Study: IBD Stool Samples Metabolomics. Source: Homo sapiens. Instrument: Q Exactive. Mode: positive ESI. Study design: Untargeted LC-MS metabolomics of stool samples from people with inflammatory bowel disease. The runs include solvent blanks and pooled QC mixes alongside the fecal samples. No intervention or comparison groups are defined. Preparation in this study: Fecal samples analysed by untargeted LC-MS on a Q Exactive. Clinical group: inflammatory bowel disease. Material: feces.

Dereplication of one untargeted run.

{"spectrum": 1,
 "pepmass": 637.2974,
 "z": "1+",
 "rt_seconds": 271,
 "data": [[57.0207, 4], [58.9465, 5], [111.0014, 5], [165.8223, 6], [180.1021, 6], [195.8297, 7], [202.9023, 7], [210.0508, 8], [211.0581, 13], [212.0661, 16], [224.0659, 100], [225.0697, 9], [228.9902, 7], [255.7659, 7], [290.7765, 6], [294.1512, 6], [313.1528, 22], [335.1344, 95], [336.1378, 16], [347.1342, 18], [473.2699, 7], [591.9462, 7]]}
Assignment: Unknown.

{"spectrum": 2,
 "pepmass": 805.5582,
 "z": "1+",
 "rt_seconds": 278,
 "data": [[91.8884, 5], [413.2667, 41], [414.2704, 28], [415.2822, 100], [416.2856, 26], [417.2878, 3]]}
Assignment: Unknown.

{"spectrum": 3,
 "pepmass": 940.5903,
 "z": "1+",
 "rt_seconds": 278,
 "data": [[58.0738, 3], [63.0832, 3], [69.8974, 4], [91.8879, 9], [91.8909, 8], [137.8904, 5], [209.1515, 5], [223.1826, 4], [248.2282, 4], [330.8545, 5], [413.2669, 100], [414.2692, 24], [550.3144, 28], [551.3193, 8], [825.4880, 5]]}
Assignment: Unassigned.

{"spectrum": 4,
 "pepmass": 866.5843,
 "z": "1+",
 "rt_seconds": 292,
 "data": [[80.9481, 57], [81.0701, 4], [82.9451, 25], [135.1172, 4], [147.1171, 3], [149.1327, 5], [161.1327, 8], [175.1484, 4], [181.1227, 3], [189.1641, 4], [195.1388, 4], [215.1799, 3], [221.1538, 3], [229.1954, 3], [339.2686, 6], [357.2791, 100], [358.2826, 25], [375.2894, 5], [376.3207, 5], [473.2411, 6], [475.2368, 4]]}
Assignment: Unknown.

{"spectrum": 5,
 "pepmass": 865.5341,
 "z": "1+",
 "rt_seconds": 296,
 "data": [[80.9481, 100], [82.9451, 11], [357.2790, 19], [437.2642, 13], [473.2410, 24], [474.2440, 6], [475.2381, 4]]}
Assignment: No annotation.

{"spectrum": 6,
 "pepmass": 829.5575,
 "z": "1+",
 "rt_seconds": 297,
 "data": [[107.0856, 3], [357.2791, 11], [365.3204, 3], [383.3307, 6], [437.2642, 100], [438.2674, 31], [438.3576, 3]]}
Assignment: Not annotated.

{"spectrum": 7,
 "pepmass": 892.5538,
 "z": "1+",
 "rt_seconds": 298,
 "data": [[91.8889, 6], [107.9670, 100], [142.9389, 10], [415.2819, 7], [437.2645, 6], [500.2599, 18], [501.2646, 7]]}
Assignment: No annotation.

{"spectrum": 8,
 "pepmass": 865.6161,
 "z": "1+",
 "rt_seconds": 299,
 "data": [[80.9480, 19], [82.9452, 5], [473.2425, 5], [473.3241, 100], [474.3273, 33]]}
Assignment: Unknown.

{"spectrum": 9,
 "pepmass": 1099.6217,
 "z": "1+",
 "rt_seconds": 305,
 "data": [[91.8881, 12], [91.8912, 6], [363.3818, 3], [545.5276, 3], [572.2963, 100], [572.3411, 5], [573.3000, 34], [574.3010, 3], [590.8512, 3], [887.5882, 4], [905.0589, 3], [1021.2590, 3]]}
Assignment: No annotation.

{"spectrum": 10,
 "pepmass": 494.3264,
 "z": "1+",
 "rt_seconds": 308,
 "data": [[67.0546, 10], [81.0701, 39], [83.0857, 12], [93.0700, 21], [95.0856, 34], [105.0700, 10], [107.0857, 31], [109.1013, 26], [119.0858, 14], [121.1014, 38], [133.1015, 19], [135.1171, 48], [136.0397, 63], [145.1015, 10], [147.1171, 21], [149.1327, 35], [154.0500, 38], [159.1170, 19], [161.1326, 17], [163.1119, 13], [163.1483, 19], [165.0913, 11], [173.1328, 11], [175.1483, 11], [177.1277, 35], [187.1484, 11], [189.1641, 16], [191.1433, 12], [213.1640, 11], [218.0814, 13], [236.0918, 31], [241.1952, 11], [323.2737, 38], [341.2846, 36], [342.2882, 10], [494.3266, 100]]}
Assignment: Best ion formula, uncertain: C31H44NO4+.
Annotated peaks: 494.3266: C31H44NO4+ (precursor); 341.2846: C24H37O+ loss of C7H7NO3; 323.2737: C24H35+ loss of C7H9NO4; 241.1952: C18H25+; 236.0918: C12H14NO4+; 218.0814: C12H12NO3+; 213.1640: C16H21+; 191.1433: C13H19O+; 189.1641: C14H21+; 187.1484: C14H19+; 177.1277: C12H17O+; 175.1483: C13H19+; 173.1328: C13H17+; 165.0913: C10H13O2+; 163.1483: C12H19+; 163.1119: C11H15O+; 161.1326: C12H17+; 159.1170: C12H15+; 154.0500: C7H8NO3+; 149.1327: C11H17+; 147.1171: C11H15+; 145.1015: C11H13+; 136.0397: C7H6NO2+; 135.1171: C10H15+; 133.1015: C10H13+; 121.1014: C9H13+; 119.0858: C9H11+; 109.1013: C8H13+; 107.0857: C8H11+; 105.0700: C8H9+; 95.0856: C7H11+; 93.0700: C7H9+; 83.0857: C6H11+; 81.0701: C6H9+; 67.0546: C5H7+
